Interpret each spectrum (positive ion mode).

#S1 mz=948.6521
235.1522,1023 412.2803,2839[C21H38N3O5+] 413.2885,875[C23H41O6+] 429.1930,858 430.2917,2129 431.3001,1765[C23H43O7+] 448.3063,3481[C26H42NO5+] 449.3068,1980 466.3182,10000 467.3197,3647 470.2890,1072 483.3393,1980 488.3009,4456[C28H42NO6+] 489.3066,990 504.2603,1221 505.2697,941 508.1379,858 655.1930,1172 736.1321,1105 866.0666,1122 931.6229,1453[C52H87N2O12+] 933.7797,858
Interpretation: The ion is C52H90N3O12+. This ion alone may not settle the call. Estimated probability 0.93. tR 304 s.

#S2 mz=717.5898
73.9937,952 81.0723,1014 125.0025,1232 127.1676,999 184.0732,10000 185.0738,1763 282.2845,983 309.2999,936 321.2471,952 343.2232,1404 346.1905,999 350.2630,1606 377.2711,1170 389.2269,1186 391.2880,2278 415.2637,983 507.4088,920 575.5052,1841 576.5092,1560[C33H71NO4P+] 577.5175,4463 578.5244,983[C33H73NO4P+] 579.4269,1030
Interpretation: SM 35:1;O2, C40H81N2O6P, [M+H]+; sphingomyelin by its class-specific fragments. tR 472 s.

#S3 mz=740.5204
124.1214,1481 124.9978,1709 169.0965,1526 175.1126,1481[C12H15O+] 184.0750,4397 186.0760,1641[C8H12NO4+] 190.1150,1526 197.0513,1709 203.1776,1686[C15H23+] 313.2731,4919[C19H37O3+] 330.2758,2141 402.9457,1572 436.2787,1641[C21H43NO6P+] 466.5417,1481 558.4851,3257[C36H64NO3+] 599.5030,10000[C39H67O4+] 599.6095,1572 600.5065,5649[C35H71NO4P+] 601.5150,2391[C39H69O4+] 603.5312,5332[C39H71O4+] 682.4856,2505 683.4639,2983[C38H68O8P+]
Interpretation: The ion is C41H75NO8P+. Likely class: Glycerophospholipids. Estimated probability 0.98. tR 534 s.

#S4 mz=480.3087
95.0850,957[C7H11+] 97.0998,900[C7H13+] 104.1047,1801 109.1006,843[C8H13+] 111.1163,1043[C8H15+] 121.0994,872 135.1134,1771 136.1228,857 140.0706,957[C7H10NO2+] 140.1435,1000[C9H18N+] 149.1364,1000 155.0065,872 184.0686,2485 279.2014,872 308.2930,1558[C20H38NO+] 309.2992,986 313.2236,886 321.2820,914 339.2886,10000[C21H39O3+] 340.2924,3057 341.2975,1186 349.3815,900
Interpretation: The ion is C23H47NO7P+. Likely class: Glycerophospholipids. Estimated probability 0.98. tR 410 s.

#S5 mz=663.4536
147.0439,500 149.0587,523 219.1235,470 328.0696,500 364.1859,561 439.2017,2167[C26H32O4P+] 479.3113,606 495.2633,10000[C30H40O4P+] 496.2718,2720[C30H41O4P+•] 497.2730,523 551.3287,8584[C34H48O4P+] 552.3333,3235 553.3349,879 554.3331,477 555.3588,523 607.3907,4128[C38H56O4P+] 608.3911,1522 609.3929,1212 615.4595,553 661.5226,545 661.9266,493 663.4536,2401[precursor]
Interpretation: Formula C42H63O4P, ion [M+H]+. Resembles Tris(2,4-di-tert-butylphenyl)phosphate (CC(C)(C)c1ccc(OP(=O)(Oc2ccc(C(C)(C)C)cc2C(C)(C)C)Oc2ccc(C(C)(C)C)cc2C(C)(C)C)c(C(C)(C)C)c1) but not peak for peak; possibly an isomer. Class: Organic acids and derivatives > Organic phosphoric acids and derivatives. tR 627 s.

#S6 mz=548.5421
87.0401,2045 101.0712,2603 163.1426,1896 201.1693,2156 215.1314,2527 254.2879,2045 264.2690,10000[C18H34N+] 265.2670,2045 268.3043,2639 270.3170,1896[C18H40N+] 271.3213,2379 276.2815,2007 307.1813,1785 452.4866,2045 473.4376,2230 492.5630,2639 494.2851,2045 503.3286,2603 531.4916,1970 535.5413,2045 545.4664,3457 545.5280,1934
Interpretation: Head-group and chain ions give ceramide: Cer 18:1;O2/18:0, C36H71NO3, [M+H-H2O]+. tR 706 s.

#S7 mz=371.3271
95.0840,587 96.0879,481 99.0429,721[C5H7O2+] 109.9765,645 124.0860,471 135.0858,750 135.1158,567[C10H15+] 137.0894,558 137.1336,490 148.0871,500 159.9866,587 160.0922,683 202.8897,548 204.0211,461 211.2014,1106 211.9474,615 214.1206,615 268.2629,10000[C17H34NO+] 269.2609,1818 277.2137,481 299.1511,635 341.0972,519
Interpretation: The ion is C21H43N2O3+. Estimated probability 0.93. tR 367 s.

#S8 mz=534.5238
91.0522,4092 97.0731,3921 97.1018,7842[C7H13+] 135.1210,3806 140.0800,3806 183.1791,3694 233.0808,4204 257.2676,3750 264.2671,10000[C18H34N+] 268.2988,7559[C18H38N+] 278.2983,3750 282.2817,8354 282.3184,3750 336.3666,3865 348.3272,3694[C23H42NO+] 357.2393,4260 394.3845,4658 493.4406,3921 520.5920,4658 531.4415,5967 531.5687,3921 532.5468,5342
Interpretation: ceramide; Cer 18:1;O2/17:0; C35H69NO3; [M+H-H2O]+. tR 622 s.

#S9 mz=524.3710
86.0959,1852[C5H12N+] 104.1077,3181[C5H14NO+] 124.0903,1416 124.9976,1394 133.0440,1329 137.0566,1372 142.9649,1220 164.9345,1307 184.0725,10000 184.1218,1351 185.0781,1198 223.1167,1918 244.2645,1394[C15H34NO+] 250.1810,1242[C15H24NO2+] 258.2726,1220 278.7146,1394 296.0985,1525 301.1401,3159[C11H26O7P+] 318.1857,1242 323.0764,1394 355.1866,1285[C15H32O7P+] 522.5955,4031
Interpretation: LPC 18:0, C26H54NO7P, [M+H]+; lysophosphatidylcholine by its class-specific fragments. tR 456 s.

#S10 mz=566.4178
82.9912,944 85.0998,1157[C6H13+] 133.1059,1050 173.0142,1356 193.1187,1064 202.1230,3418[C13H16NO+] 204.1743,1183[C14H22N+] 220.1328,2021[C13H18NO2+] 221.1296,1516[C10H22O3P+] 230.1202,1050 240.1838,1091 248.1277,6851[C14H18NO3+] 266.1370,4456[C14H20NO4+] 270.2836,1024 282.3139,2832[C19H40N+] 338.3378,1715 394.4002,1875 425.3978,10000[C27H53O3+] 426.3985,2035 427.3935,1622 521.5782,1077 529.6265,931
Interpretation: Fragments are those of a lysophosphatidylethanolamine. Mass fits LPE 24:0, C29H60NO7P, as [M+H]+. The spectrum gives chain length, not branching or attachment site. tR 597 s.

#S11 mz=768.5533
83.0856,1565[C6H11+] 97.1019,1406[C7H13+] 107.0835,1792 120.9714,1473 129.0687,1678[C10H9+] 142.9427,1406 164.0069,1473 184.0729,3696 187.1990,1473 203.0455,1904[C8H12O4P+] 204.0892,1451 204.1972,1473 341.3037,3401[C21H41O3+] 342.3099,2903 389.2889,1428 411.2884,1542 508.3577,1473[C29H51NO4P+] 627.5348,10000[C41H71O4+] 628.5457,5713 629.5518,1520 630.5506,1904 766.5160,1792
Interpretation: The ion is C43H79NO8P+. Likely class: Glycerophospholipids. Estimated probability 0.92. tR 486 s.

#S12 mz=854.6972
133.1017,689[C10H13+] 137.1337,646 145.9926,580 184.0746,10000 185.0736,820 203.1250,613 219.1767,777 245.2229,667 283.0128,689 283.1733,755 290.0049,755 305.9803,1017 306.0081,580 389.2578,689 417.3280,722 463.3094,580 489.4177,646 494.5721,678 564.4091,624 591.5231,580 851.6838,635 854.6971,1061[precursor]
Interpretation: Lipid: PC O-42:3 (C50H96NO7P, [M+H]+). tR 572 s.

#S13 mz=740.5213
74.9887,591 119.0863,880[C9H11+] 133.1033,996 138.0570,591 159.1228,576 175.1500,864 184.0725,2319 243.2128,584 282.2774,662[C18H36NO+] 313.2718,2903[C19H37O3+] 314.2778,755 330.2782,856[C22H36NO+] 361.2817,685 543.4937,677 599.5023,10000[C39H67O4+] 599.5829,591 600.5017,3440 601.5056,880 603.5288,2249 604.5441,1019 666.4810,654[C38H69NO6P+] 740.5182,685[precursor]
Interpretation: The ion is C41H75NO8P+. Likely class: Glycerophospholipids. Estimated probability 0.98. tR 566 s.

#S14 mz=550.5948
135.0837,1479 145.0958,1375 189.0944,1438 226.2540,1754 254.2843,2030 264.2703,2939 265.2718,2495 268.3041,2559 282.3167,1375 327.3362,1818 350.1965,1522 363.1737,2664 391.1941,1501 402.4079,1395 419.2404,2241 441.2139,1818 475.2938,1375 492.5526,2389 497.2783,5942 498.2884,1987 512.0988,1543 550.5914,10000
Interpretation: Unassigned. tR 647 s.

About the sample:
Instrument: maXis
Run type: medium control
Study: Bicarbonate and Pseudomonas 3D
Repository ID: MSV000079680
